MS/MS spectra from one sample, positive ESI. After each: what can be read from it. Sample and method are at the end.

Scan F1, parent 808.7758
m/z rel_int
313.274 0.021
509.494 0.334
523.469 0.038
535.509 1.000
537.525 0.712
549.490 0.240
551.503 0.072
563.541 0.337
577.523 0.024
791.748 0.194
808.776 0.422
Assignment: C51H102NO5+; most likely C51H98O5 as [M+NH4]+. No structure assigned. Likely class: Glycerolipids. Eluted at 10.7 min.
Peaks:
  509.494 C33H65O3+
  535.509 C35H67O3+
  537.525 C35H69O3+
  551.503 C35H67O4+
  563.541 C37H71O3+
  791.748 C51H99O5+ (loss of NH3)
  808.776 precursor

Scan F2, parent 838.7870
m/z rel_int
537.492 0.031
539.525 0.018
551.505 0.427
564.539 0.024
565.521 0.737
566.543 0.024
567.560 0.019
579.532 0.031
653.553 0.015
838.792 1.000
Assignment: [M+NH4]+ of TG 49:0, C52H100O6 (rule-based lipid annotation). Eluted at 10.7 min.
Peaks:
  551.505 C35H67O4+
  565.521 C36H69O4+
  579.532 C37H71O4+
  838.792 precursor

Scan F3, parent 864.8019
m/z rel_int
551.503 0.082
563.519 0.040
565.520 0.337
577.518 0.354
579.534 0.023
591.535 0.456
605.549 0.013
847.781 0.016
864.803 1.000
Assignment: Lipid: TG 51:1 (C54H102O6, [M+NH4]+). Eluted at 10.7 min.
Peaks:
  551.503 C35H67O4+
  565.520 C36H69O4+
  577.518 C37H69O4+
  579.534 C37H71O4+
  591.535 C38H71O4+
  864.803 precursor

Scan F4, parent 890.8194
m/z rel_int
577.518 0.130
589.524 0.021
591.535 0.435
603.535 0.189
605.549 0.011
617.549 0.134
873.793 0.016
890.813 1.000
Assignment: [M+NH4]+ of TG 53:2, C56H104O6 (rule-based lipid annotation). Eluted at 10.7 min.
Peaks:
  577.518 C37H69O4+
  591.535 C38H71O4+
  603.535 C39H71O4+
  617.549 C40H73O4+
  890.813 precursor

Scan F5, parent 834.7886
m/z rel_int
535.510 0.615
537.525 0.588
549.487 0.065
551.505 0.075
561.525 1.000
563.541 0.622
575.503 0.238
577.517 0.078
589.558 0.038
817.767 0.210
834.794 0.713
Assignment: C53H104NO5+; most likely C53H100O5 as [M+NH4]+. No structure assigned. Likely class: Glycerolipids. Eluted at 10.7 min.
Peaks:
  535.510 C35H67O3+
  537.525 C35H69O3+
  549.487 C35H65O4+
  551.505 C35H67O4+
  561.525 C37H69O3+
  563.541 C37H71O3+
  577.517 C37H69O4+
  817.767 C53H101O5+ (loss of NH3)
  834.794 precursor

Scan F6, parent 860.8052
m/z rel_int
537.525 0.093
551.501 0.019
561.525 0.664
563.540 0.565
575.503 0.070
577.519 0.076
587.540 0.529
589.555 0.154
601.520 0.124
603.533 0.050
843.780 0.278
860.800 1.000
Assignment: Level 3: C55H102O5 | [M+NH4]+ | TG O-52:3 or isomer. Class: ether triacylglycerol. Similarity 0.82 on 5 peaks. Eluted at 10.7 min.
Peaks:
  561.525 C37H69O3+
  563.540 C37H71O3+
  575.503 C37H67O4+
  587.540 C39H71O3+
  860.800 precursor

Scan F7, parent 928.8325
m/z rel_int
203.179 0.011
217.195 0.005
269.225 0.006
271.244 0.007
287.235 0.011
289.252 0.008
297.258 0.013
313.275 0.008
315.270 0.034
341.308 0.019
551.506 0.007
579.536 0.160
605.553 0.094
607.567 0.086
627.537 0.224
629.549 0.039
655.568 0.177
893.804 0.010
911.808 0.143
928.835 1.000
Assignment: Lipid: TG 56:4 (C59H106O6, [M+NH4]+). Eluted at 10.8 min.
Peaks:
  203.179 C15H23+
  287.235 C20H31O+
  297.258 C22H33+
  315.270 C22H35O+
  579.536 C37H71O4+
  605.553 C39H73O4+
  607.567 C39H75O4+
  627.537 C41H71O4+
  629.549 C41H73O4+
  655.568 C43H75O4+
  911.808 C59H107O6+ (loss of NH3)
  928.835 precursor

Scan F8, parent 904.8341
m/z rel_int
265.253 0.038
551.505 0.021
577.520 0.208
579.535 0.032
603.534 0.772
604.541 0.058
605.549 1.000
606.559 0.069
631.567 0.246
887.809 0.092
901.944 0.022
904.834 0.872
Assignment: [M+NH4]+ of TG 54:2, C57H106O6 (rule-based lipid annotation). Eluted at 10.8 min.
Peaks:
  577.520 C37H69O4+
  603.534 C39H71O4+
  605.549 C39H73O4+
  631.567 C41H75O4+
  887.809 C57H107O6+ (loss of NH3)
  904.834 precursor

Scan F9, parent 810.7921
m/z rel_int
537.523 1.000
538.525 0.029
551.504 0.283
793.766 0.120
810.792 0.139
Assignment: Best ion formula, uncertain: C51H104NO5+. Eluted at 10.9 min.
Peaks:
  537.523 C35H69O3+
  793.766 C51H101O5+ (loss of NH3)
  810.792 precursor

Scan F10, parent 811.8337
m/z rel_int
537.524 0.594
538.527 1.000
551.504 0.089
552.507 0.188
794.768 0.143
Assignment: No annotation. Eluted at 10.9 min.

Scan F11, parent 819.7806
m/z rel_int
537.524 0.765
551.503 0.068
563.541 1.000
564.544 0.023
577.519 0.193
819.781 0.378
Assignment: C53H103O5+; most likely C53H102O5 as [M+H]+. No structure assigned. Likely class: Glycerolipids. Eluted at 10.9 min.
Peaks:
  537.524 C35H69O3+
  551.503 C35H67O4+
  563.541 C37H71O3+
  577.519 C37H69O4+
  819.781 precursor

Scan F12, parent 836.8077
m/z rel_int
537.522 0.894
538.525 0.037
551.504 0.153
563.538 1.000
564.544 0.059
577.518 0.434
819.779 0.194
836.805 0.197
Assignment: Best ion formula, uncertain: C53H106NO5+. Eluted at 10.9 min.
Peaks:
  537.522 C35H69O3+
  551.504 C35H67O4+
  563.538 C37H71O3+
  819.779 C53H103O5+ (loss of NH3)
  836.805 precursor

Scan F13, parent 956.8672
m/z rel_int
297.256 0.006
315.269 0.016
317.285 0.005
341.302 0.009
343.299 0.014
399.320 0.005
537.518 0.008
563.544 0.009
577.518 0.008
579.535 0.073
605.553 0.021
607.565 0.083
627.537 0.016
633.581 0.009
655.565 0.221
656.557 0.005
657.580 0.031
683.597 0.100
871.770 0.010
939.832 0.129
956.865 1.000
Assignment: Lipid: TG 58:4 (C61H110O6, [M+NH4]+). Eluted at 10.9 min.
Peaks:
  315.269 C22H35O+
  343.299 C24H39O+
  579.535 C37H71O4+
  605.553 C39H73O4+
  607.565 C39H75O4+
  627.537 C41H71O4+
  633.581 C41H77O4+
  655.565 C43H75O4+
  657.580 C43H77O4+
  683.597 C45H79O4+
  871.770 C56H103O6+ (loss of C5H11N)
  956.865 precursor

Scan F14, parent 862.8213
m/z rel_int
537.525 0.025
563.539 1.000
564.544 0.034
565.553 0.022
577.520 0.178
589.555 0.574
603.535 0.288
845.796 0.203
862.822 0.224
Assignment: Best ion formula, uncertain: C55H108NO5+. Eluted at 11.0 min.
Peaks:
  563.539 C37H71O3+
  577.520 C37H69O4+
  589.555 C39H73O3+
  845.796 C55H105O5+ (loss of NH3)
  862.822 precursor

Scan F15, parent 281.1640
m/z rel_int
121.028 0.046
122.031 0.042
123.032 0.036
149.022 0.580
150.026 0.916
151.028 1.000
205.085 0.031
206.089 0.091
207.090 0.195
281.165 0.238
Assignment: Not annotated. Eluted at 11.0 min.

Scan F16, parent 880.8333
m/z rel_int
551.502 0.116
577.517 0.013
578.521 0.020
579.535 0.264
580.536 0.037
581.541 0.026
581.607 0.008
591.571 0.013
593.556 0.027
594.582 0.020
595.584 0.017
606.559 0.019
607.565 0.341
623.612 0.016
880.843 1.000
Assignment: triacylglycerol; TG 52:0; C55H106O6; [M+NH4]+. Eluted at 11.1 min.
Peaks:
  551.502 C35H67O4+
  579.535 C37H71O4+
  594.582 C38H76NO3+
  607.565 C39H75O4+
  880.843 precursor

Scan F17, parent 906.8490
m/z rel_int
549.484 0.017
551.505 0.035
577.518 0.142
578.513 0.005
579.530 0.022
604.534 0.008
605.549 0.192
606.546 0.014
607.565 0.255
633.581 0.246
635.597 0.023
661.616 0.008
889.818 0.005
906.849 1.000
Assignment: [M+NH4]+ of TG 54:1, C57H108O6 (rule-based lipid annotation). Eluted at 11.1 min.
Peaks:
  551.505 C35H67O4+
  577.518 C37H69O4+
  605.549 C39H73O4+
  606.546 C38H72NO4+
  607.565 C39H75O4+
  633.581 C41H77O4+
  635.597 C41H79O4+
  906.849 precursor

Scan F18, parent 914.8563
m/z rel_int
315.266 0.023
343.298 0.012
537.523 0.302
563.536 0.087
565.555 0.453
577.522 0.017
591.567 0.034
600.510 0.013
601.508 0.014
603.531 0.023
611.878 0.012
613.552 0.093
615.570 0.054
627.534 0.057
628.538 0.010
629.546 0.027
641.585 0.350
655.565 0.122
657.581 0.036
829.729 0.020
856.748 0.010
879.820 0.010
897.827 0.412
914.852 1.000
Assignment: Best ion formula, uncertain: C59H112NO5+. Eluted at 11.1 min.
Peaks:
  537.523 C35H69O3+
  565.555 C37H73O3+
  615.570 C41H75O3+
  641.585 C43H77O3+
  657.581 C43H77O4+
  897.827 C59H109O5+ (loss of NH3)
  914.852 precursor

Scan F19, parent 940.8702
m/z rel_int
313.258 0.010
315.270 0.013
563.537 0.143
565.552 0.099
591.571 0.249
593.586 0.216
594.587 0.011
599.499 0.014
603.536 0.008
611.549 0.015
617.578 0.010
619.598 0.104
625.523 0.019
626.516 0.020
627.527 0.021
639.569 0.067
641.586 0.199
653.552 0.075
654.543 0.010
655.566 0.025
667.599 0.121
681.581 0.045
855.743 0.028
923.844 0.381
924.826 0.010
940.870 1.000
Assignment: Best ion formula, uncertain: C61H114NO5+. Eluted at 11.1 min.
Peaks:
  563.537 C37H71O3+
  565.552 C37H73O3+
  591.571 C39H75O3+
  593.586 C39H77O3+
  639.569 C43H75O3+
  641.586 C43H77O3+
  655.566 C43H75O4+
  667.599 C45H79O3+
  923.844 C61H111O5+ (loss of NH3)
  940.870 precursor

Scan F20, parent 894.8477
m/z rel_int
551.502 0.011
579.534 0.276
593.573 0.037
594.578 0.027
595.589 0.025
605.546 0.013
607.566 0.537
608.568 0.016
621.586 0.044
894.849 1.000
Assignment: [M+NH4]+ of TG 53:0, C56H108O6 (rule-based lipid annotation). Only the total of carbons and double bonds is known. Eluted at 11.1 min.
Peaks:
  579.534 C37H71O4+
  607.566 C39H75O4+
  894.849 precursor

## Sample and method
Species: Mus musculus
Study design: Macrophages from wild type and RAGE knockout mice were left untreated or exposed to BSA control, palmitate plus oleate, or conditioned media from adipocytes treated with BSA or palmitate plus oleate. The study examines how fatty acids and genotype affect macrophage lipid levels, with 4 replicates per group.
Sample: treatment: palmitate + oleate; method: QTOF positive mode; genotype: RAGE knockout; material: macrophages
Title: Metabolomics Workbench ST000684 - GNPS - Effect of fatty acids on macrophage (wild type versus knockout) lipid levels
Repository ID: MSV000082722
